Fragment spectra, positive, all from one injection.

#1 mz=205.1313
83.980 1%
122.107 1%
131.026 1%
139.004 1%
147.073 1%
148.082 1%
156.139 1%
178.121 27% [C9H17NNaO+ loss of HCN]
179.125 3%
183.150 1%
196.132 4%
197.137 2%
205.131 100% [C10H18N2NaO+ precursor]
Interpretation: Composition C10H18N2NaO+; not identified further. (p = 0.94). Retention time: 171 s.

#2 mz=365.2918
156.139 87% [C9H18NO+]
157.140 8%
183.150 100% [C10H19N2O+]
184.152 17%
Interpretation: Composition C20H37N4O2+; not identified further. (p = 0.97). Retention time: 172 s.

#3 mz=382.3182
156.138 43% [C9H18NO+]
157.141 6%
183.150 100% [C10H19N2O+]
184.153 18%
199.133 11%
200.135 3%
230.103 2%
293.195 5%
Interpretation: Composition C20H40N5O2+; not identified further. Another ion of the same compound would help confirm this. (p = 0.93). Retention time: 172 s.

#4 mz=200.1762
81.068 4%
87.031 5%
133.076 6%
155.964 3%
156.137 51% [C9H18NO+ loss of CH4N2]
157.141 17%
183.026 4%
183.149 100% [C10H19N2O+ loss of NH3]
184.149 4%
Interpretation: Composition C10H22N3O+; not identified further. (p = 1.00). Retention time: 174 s.
Chance of each structure for C10H18N2O [M+NH4]+: N-(1-cyano-2-methylpropyl)-2,2-dimethylpropanamide, CC(C)C(C#N)NC(=O)C(C)(C)C: 16%; N-(2-cyanobutan-2-yl)-2,2-dimethylpropanamide, CCC(C)(C#N)NC(=O)C(C)(C)C: 10%; N-(1-cyanobutyl)-2,2-dimethylpropanamide, CCCC(C#N)NC(=O)C(C)(C)C: 6%; N-(1-cyano-2-methylpropyl)-3-methylbutanamide, CC(C)CC(=O)NC(C#N)C(C)C: 5%; not listed: 63%

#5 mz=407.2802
145.102 22% [C11H13+]
183.114 20%
213.161 26%
214.164 18%
291.109 24%
295.207 16% [C21H27O+]
325.252 23% [C23H33O+ loss of CH6O4]
335.239 28% [C24H31O+ loss of H8O4]
353.248 100% [C24H33O2+ loss of 3 H2O]
354.250 24%
371.257 67% [C24H35O3+ loss of 2 H2O]
389.269 52% [C24H37O4+ loss of H2O]
390.274 16%
405.238 17%
Interpretation: Composition C24H39O5+; not identified further. (p = 0.99). Retention time: 185 s.

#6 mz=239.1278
79.053 11%
81.058 7%
95.084 16%
105.033 43% [C7H5O+]
123.042 7%
142.124 18%
162.862 12%
163.076 100% [C10H11O2+ loss of C3H8O2]
163.117 9%
164.077 10%
191.136 8%
194.024 9%
197.148 7%
214.927 8%
Interpretation: C13H19O4+; most likely C13H18O4 as [M+H]+. No structure assigned. Class: Benzene and substituted derivatives. (p = 0.93). Retention time: 188 s.
Chance of each structure for C13H18O4 [M+H]+: 1-(2-hydroxypropoxy)propan-2-yl benzoate, CC(O)COCC(C)OC(=O)c1ccccc1: 14%; 1-(1-hydroxypropan-2-yloxy)propan-2-yl benzoate, CC(CO)OCC(C)OC(=O)c1ccccc1: 10%; not listed: 76%

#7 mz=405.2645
133.085 17%
145.109 15%
146.107 17%
211.151 20%
215.146 16%
223.139 16%
323.236 25% [C23H31O+ loss of CH6O4]
333.237 14%
341.247 21% [C23H33O2+ loss of CH2O2 + H2O]
351.236 33%
369.242 100% [C24H33O3+ loss of 2 H2O]
370.249 39% [C24H34O3+•]
387.252 92% [C24H35O4+ loss of H2O]
388.256 33%
Interpretation: Composition C24H37O5+; not identified further. (p = 1.00). Retention time: 190 s.
Chance of each structure for C24H36O5 [M+H]+: 2beta,3beta-Dihydroxy-6-oxo-5alpha-chol-7-en-24-oic acid, CC(CCC(=O)O)C1CCC2C3=CC(=O)C4CC(O)C(O)CC4(C)C3CCC21C: 14%; 3alpha-Hydroxy-1,7-dioxo-5beta-cholan-24-oic Acid, CC(CCC(=O)O)C1CCC2C3C(=O)CC4CC(O)CC(=O)C4(C)C3CCC12C: 11%; 3alpha,11-Dihydroxy-12-oxo-5beta-chol-9(11)-en-24-oic Acid, CC(CCC(=O)O)C1CCC2C3CCC4CC(O)CCC4(C)C3=C(O)C(=O)C12C: 7%; 6,7-diketolithocholic acid, CC(CCC(=O)O)C1CCC2C3C(=O)C(=O)C4CC(O)CCC4(C)C3CCC12C: 5%; not listed: 63%

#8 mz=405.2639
159.116 12%
305.228 21% [C23H29+]
323.238 34% [C23H31O+ loss of CH6O4]
324.242 14%
333.225 13%
351.232 83% [C24H31O2+ loss of 3 H2O]
352.235 21%
353.248 10%
369.243 100% [C24H33O3+ loss of 2 H2O]
370.245 20%
371.257 14%
387.252 52% [C24H35O4+ loss of H2O]
388.258 13%
389.267 10%
Interpretation: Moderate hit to 3a-7,12-diketo-cholanic-acid, CC(CCC(=O)O)C1CCC2C3C(=O)CC4CC(O)CCC4(C)C3CC(=O)C12C; C24H36O5 as [M+H]+. The formula is firmer than the structure. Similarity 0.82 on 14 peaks. Retention time: 193 s.

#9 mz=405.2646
143.086 14%
145.102 8%
305.227 16% [C23H29+]
323.236 49% [C23H31O+ loss of CH6O4]
324.238 12%
333.218 11%
341.251 9%
351.232 97% [C24H31O2+ loss of 3 H2O]
352.237 20%
353.245 9%
369.243 100% [C24H33O3+ loss of 2 H2O]
370.246 24%
387.253 59% [C24H35O4+ loss of H2O]
388.255 29%
Interpretation: Level 3: C24H36O5 | [M+H]+ | 3a-7,12-diketo-cholanic-acid or isomer | CC(CCC(=O)O)C1CCC2C3C(=O)CC4CC(O)CCC4(C)C3CC(=O)C12C. Retention time: 194 s.

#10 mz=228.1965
81.069 50% [C6H9+]
83.085 30% [C6H11+]
95.085 84% [C7H11+]
97.098 22%
109.102 46% [C8H13+]
111.118 13%
133.102 20% [C10H13+ loss of C3H13NO2]
147.119 17%
149.133 18% [C11H17+ loss of C2H9NO2]
151.149 25%
175.148 100% [C13H19+ loss of 2 H2O + NH3]
193.158 87% [C13H21O+ loss of H2O + NH3]
211.168 46% [C13H23O2+ loss of NH3]
228.195 71% [C13H26NO2+ precursor]
Interpretation: Composition C13H26NO2+; not identified further. (p = 1.00). Retention time: 207 s.

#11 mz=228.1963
81.070 37% [C6H9+]
83.086 32% [C6H11+]
95.085 52% [C7H11+]
97.099 13%
109.100 34% [C8H13+]
123.115 15%
133.101 17% [C10H13+ loss of C3H13NO2]
143.101 10%
175.148 100% [C13H19+ loss of 2 H2O + NH3]
176.147 11%
193.159 81% [C13H21O+ loss of H2O + NH3]
209.157 13%
211.172 31%
228.195 75% [C13H26NO2+ precursor]
Interpretation: Formula only (level 4): ion C13H26NO2+; adduct uncertain. Retention time: 208 s.

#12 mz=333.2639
81.070 14% [C6H9+]
95.087 20%
107.085 9% [C8H11+]
113.097 12% [C7H13O+]
123.118 13% [C9H15+]
127.113 9%
135.117 14% [C10H15+]
139.112 8% [C9H15O+]
145.122 10% [C8H17O2+]
169.123 9%
187.131 15%
201.151 10%
279.232 100% [C18H31O2+ loss of 3 H2O]
280.236 25%
Interpretation: C18H37O5+; most likely C18H36O5 as [M+H]+. No structure assigned. (p = 0.96). Retention time: 220 s.
Chance of each structure for C18H36O5 [M+H]+: 10,11,12-trihydroxyoctadecanoic acid, CCCCCCC(O)C(O)C(O)CCCCCCCCC(=O)O: 9%; 9,11,12-trihydroxyoctadecanoic acid, CCCCCCC(O)C(O)CC(O)CCCCCCCC(=O)O: 4%; 9,10,12-trihydroxyoctadecanoic acid, CCCCCCC(O)CC(O)C(O)CCCCCCCC(=O)O: 4%; Isophloionolic acid, O=C(O)CCCCCCCC(O)C(O)CCCCCCCCO: 3%; not listed: 80%

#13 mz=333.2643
81.070 14% [C6H9+]
95.085 11% [C7H11+]
109.101 9% [C8H13+]
113.096 16% [C7H13O+]
127.111 20% [C8H15O+]
133.101 8% [C10H13+]
135.116 9% [C10H15+]
183.138 7% [C11H19O2+]
187.134 11%
201.148 13% [C11H21O3+]
203.128 9% [C10H19O4+]
261.222 7% [C18H29O+ loss of H8O4]
279.231 100% [C18H31O2+ loss of 3 H2O]
280.235 21%
Interpretation: C18H37O5+; most likely C18H36O5 as [M+H]+. No structure assigned. (p = 0.98). Retention time: 220 s.
Chance of each structure for C18H36O5 [M+H]+: 10,11,12-trihydroxyoctadecanoic acid, CCCCCCC(O)C(O)C(O)CCCCCCCCC(=O)O: 9%; 9,11,12-trihydroxyoctadecanoic acid, CCCCCCC(O)C(O)CC(O)CCCCCCCC(=O)O: 4%; 9,10,12-trihydroxyoctadecanoic acid, CCCCCCC(O)CC(O)C(O)CCCCCCCC(=O)O: 4%; Isophloionolic acid, O=C(O)CCCCCCCC(O)C(O)CCCCCCCCO: 3%; not listed: 80%

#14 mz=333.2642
81.070 13% [C6H9+]
95.085 11% [C7H11+]
109.100 9%
113.097 16% [C7H13O+]
127.111 16% [C8H15O+]
135.117 16% [C10H15+]
145.121 8%
183.138 9% [C11H19O2+]
187.133 16% [C10H19O3+]
203.129 11% [C10H19O4+]
261.222 8% [C18H29O+ loss of H8O4]
279.233 100% [C18H31O2+ loss of 3 H2O]
280.236 17%
297.244 7% [C18H33O3+ loss of 2 H2O]
Interpretation: C18H37O5+; most likely C18H36O5 as [M+H]+. No structure assigned. (p = 0.98). Retention time: 221 s.
Chance of each structure for C18H36O5 [M+H]+: 10,11,12-trihydroxyoctadecanoic acid, CCCCCCC(O)C(O)C(O)CCCCCCCCC(=O)O: 9%; 9,11,12-trihydroxyoctadecanoic acid, CCCCCCC(O)C(O)CC(O)CCCCCCCC(=O)O: 4%; 9,10,12-trihydroxyoctadecanoic acid, CCCCCCC(O)CC(O)C(O)CCCCCCCC(=O)O: 4%; Isophloionolic acid, O=C(O)CCCCCCCC(O)C(O)CCCCCCCCO: 3%; not listed: 80%

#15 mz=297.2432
81.069 17% [C6H9+]
109.100 17% [C8H13+]
113.096 17% [C7H13O+]
114.094 19%
117.072 14%
127.113 47% [C8H15O+]
135.115 19%
139.114 15%
153.130 16%
257.247 22%
261.223 21% [C18H29O+ loss of 2 H2O]
279.232 100% [C18H31O2+ loss of H2O]
280.235 24%
297.246 22%
Interpretation: Composition C18H33O3+; not identified further. (p = 1.00). Retention time: 221 s.

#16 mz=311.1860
125.060 4% [C7H9O2+]
153.055 10% [C8H9O3+]
163.040 5% [C9H7O3+]
181.050 6% [C9H9O4+]
191.108 11% [C12H15O2+]
209.117 40% [C12H17O3+]
210.124 16% [C12H18O3+•]
237.112 100% [C13H17O4+ loss of C4H10O]
238.113 15%
255.122 41% [C13H19O5+ loss of C4H8]
293.177 7%
309.129 6%
309.199 12%
311.184 5% [C17H27O5+ precursor]
Interpretation: Ion formula probably C17H27O5+. (p = 0.83). Retention time: 226 s.

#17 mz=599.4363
89.059 4% [C4H9O2+]
99.079 6%
101.093 3%
115.071 5%
117.091 100% [C6H13O2+]
118.095 8%
158.141 3%
171.140 9%
175.133 44% [C9H19O3+]
185.080 4%
215.163 3%
233.175 17% [C12H25O4+]
251.184 5% [C12H27O5+]
581.418 3%
Interpretation: [M+H]+ of C30H62O11: PPG (10), CC(O)COC(C)COC(C)COC(C)COC(C)COC(C)COC(C)COC(C)COC(C)COC(C)CO, or an isomer much like it. Class: Organooxygen compounds. (p = 0.91). Retention time: 235 s.
Chance of each structure for C30H62O11 [M+H]+: PPG (10), CC(O)COC(C)COC(C)COC(C)COC(C)COC(C)COC(C)COC(C)COC(C)COC(C)CO: 48%; CC(O)COC(C)COC(C)COC(C)COC(C)COCC(C)OCC(C)OCC(C)OCC(C)OCC(C)O: 9%; not listed: 43%

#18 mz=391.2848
81.070 5% [C6H9+]
119.086 5% [C9H11+]
131.085 7% [C10H11+]
145.102 7% [C11H13+]
149.022 5%
159.118 8%
199.150 6%
213.163 5% [C16H21+]
337.254 35% [C24H33O+ loss of 3 H2O]
338.257 9%
355.265 100% [C24H35O2+ loss of 2 H2O]
356.267 25%
373.273 33% [C24H37O3+ loss of H2O]
374.275 10%
Interpretation: Composition C24H39O4+; not identified further. (p = 1.00). Retention time: 235 s.

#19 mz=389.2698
133.102 4% [C10H13+]
145.100 6% [C11H13+]
147.117 11% [C11H15+]
199.149 5% [C15H19+]
213.164 6% [C16H21+]
307.243 6% [C23H31+ loss of CH6O4]
325.253 60% [C23H33O+ loss of CH2O2 + H2O]
326.257 14%
335.236 6% [C24H31O+ loss of 3 H2O]
353.248 25% [C24H33O2+ loss of 2 H2O]
354.252 9%
371.259 100% [C24H35O3+ loss of H2O]
372.262 26%
373.264 4%
Interpretation: Composition C24H37O4+; not identified further. (p = 1.00). Retention time: 242 s.

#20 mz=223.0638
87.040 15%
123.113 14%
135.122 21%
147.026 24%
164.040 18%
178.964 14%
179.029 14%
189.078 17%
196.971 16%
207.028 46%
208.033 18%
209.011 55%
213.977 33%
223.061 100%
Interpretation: No annotation. Retention time: 263 s.

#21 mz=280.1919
123.067 1%
136.111 2% [C9H14N+]
137.093 1%
149.020 2%
150.091 7% [C9H12NO+]
152.108 4%
165.070 2%
167.083 2%
194.079 4%
195.090 8% [C10H13NO3+•]
224.129 38% [C12H18NO3+ loss of C4H8]
225.133 7%
251.152 2%
280.190 100% [C16H26NO3+ precursor]
Interpretation: C16H26NO3+; most likely C16H25NO3 as [M+H]+. No structure assigned. (p = 0.92). Retention time: 285 s.

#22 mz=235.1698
91.056 1%
99.987 1%
109.104 1%
118.003 1%
123.044 1% [C7H7O2+]
133.068 1%
151.108 1%
163.151 1%
179.107 14% [C11H15O2+ loss of C4H8]
192.142 1%
212.153 1%
221.992 1%
229.992 3%
235.170 100% [C15H23O2+ precursor]
Interpretation: C15H23O2+; most likely C15H22O2 as [M+H]+. No structure assigned. (p = 0.93). Retention time: 288 s.

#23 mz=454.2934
85.099 2%
155.010 4%
216.065 7%
282.281 13%
313.274 100% [C19H37O3+]
314.278 16%
393.239 12% [C19H38O6P+ loss of C2H7NO]
436.279 5%
454.295 7% [C21H45NO7P+ precursor]
Interpretation: LPE 16:0, C21H44NO7P, [M+H]+; lysophosphatidylethanolamine by its class-specific fragments. Retention time: 292 s.

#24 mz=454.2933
155.010 4% [C3H8O5P+]
177.110 2%
216.061 4%
239.237 2%
282.280 9% [C18H36NO+]
313.274 100% [C19H37O3+]
314.281 18%
315.282 3%
393.242 9% [C19H38O6P+ loss of C2H7NO]
394.240 2%
436.283 7% [C21H43NO6P+ loss of H2O]
437.284 2%
454.296 12% [C21H45NO7P+ precursor]
Interpretation: lysophosphatidylethanolamine; LPE 16:0; C21H44NO7P; [M+H]+. Retention time: 293 s.

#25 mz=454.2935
89.060 3%
142.026 2%
198.052 3%
216.063 10% [C5H15NO6P+]
239.238 3%
282.283 6%
283.282 5%
313.275 100% [C19H37O3+]
314.277 19%
315.275 4%
393.241 11% [C19H38O6P+ loss of C2H7NO]
394.241 4%
436.293 5%
454.298 12%
Interpretation: Level 3: LPE 16:0 | C21H44NO7P | [M+H]+. The spectrum gives chain length, not branching or attachment site. Retention time: 294 s.

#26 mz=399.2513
83.084 8%
85.028 4%
98.984 8% [H4O4P+]
101.096 37% [C6H13O+]
102.100 5%
143.010 13% [C2H8O5P+]
199.073 100% [C6H16O5P+]
200.078 4%
243.100 6% [C8H20O6P+]
299.163 60% [C12H28O6P+]
300.167 12%
301.171 3%
397.290 4%
399.251 24% [C18H40O7P+ precursor]
Interpretation: [M+H]+ of C18H39O7P. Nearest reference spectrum Tri(butoxyethyl)phosphate, CCCCOCCOP(=O)(OCCOCCCC)OCCOCCCC; the fit is partial, so an isomer is as likely. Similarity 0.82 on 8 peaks. Retention time: 304 s.

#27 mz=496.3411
86.097 11% [C5H12N+]
104.107 40% [C5H14NO+]
125.003 10%
135.084 7%
184.074 100% [C5H15NO4P+]
234.102 7%
260.119 7%
322.178 11% [C14H29NO5P+]
340.272 7%
398.161 7%
419.181 7%
431.149 7%
494.312 10%
496.343 71% [C24H51NO7P+ precursor]
Interpretation: Lipid: LPC 16:0 (C24H50NO7P, [M+H]+). The spectrum gives chain length, not branching or attachment site. Retention time: 305 s.

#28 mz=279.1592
108.077 4%
113.097 6%
121.028 11% [C7H5O2+]
121.099 5%
149.022 100% [C8H5O3+]
150.030 15% [C8H6O3+•]
161.137 4%
192.073 5%
205.108 5%
207.093 4%
220.115 5%
243.217 4%
245.235 4%
255.195 5%
Interpretation: C16H23O4+; most likely C16H22O4 as [M+H]+. No structure assigned. (p = 0.92). Retention time: 310 s.
Chance of each structure for C16H22O4 [M+H]+: Dibutyl phthalate, CCCCOC(=O)c1ccccc1C(=O)OCCCC: 25%; Diisobutyl phthalate, CC(C)COC(=O)c1ccccc1C(=O)OCC(C)C: 10%; Octyl hydrogen phthalate, CCCCCCCCOC(=O)c1ccccc1C(=O)O: 4%; not listed: 61%

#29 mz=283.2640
83.086 60% [C6H11+]
85.101 54% [C6H13+]
93.070 41% [C7H9+]
95.083 47%
97.101 51% [C7H13+]
111.082 53%
111.117 100% [C8H15+]
121.101 43% [C9H13+]
125.097 54% [C8H13O+]
135.116 55% [C10H15+]
139.112 81% [C9H15O+]
149.132 59% [C11H17+]
153.129 51%
247.244 99%
Interpretation: Composition C18H35O2+; not identified further. (p = 1.00). Retention time: 322 s.

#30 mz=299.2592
81.070 66% [C6H9+]
83.085 63% [C6H11+]
95.085 71% [C7H11+]
97.101 27% [C7H13+]
109.100 98% [C8H13+]
111.118 30%
123.116 42% [C9H15+]
149.133 26% [C11H17+]
159.119 25%
235.246 40%
253.253 46% [C17H33O+ loss of CH2O2]
263.237 86% [C18H31O+ loss of 2 H2O]
281.245 29%
299.258 100% [C18H35O3+ precursor]
Interpretation: Composition C18H35O3+; not identified further. (p = 1.00). Retention time: 329 s.

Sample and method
MS platform: maXis
Study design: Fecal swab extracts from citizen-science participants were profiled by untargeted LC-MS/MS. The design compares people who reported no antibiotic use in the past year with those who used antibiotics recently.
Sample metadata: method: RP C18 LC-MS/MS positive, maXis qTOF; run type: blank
Study: AMG 500 antibiotics 09222016
Tags: Fecal, American Gut, antibiotic
Repository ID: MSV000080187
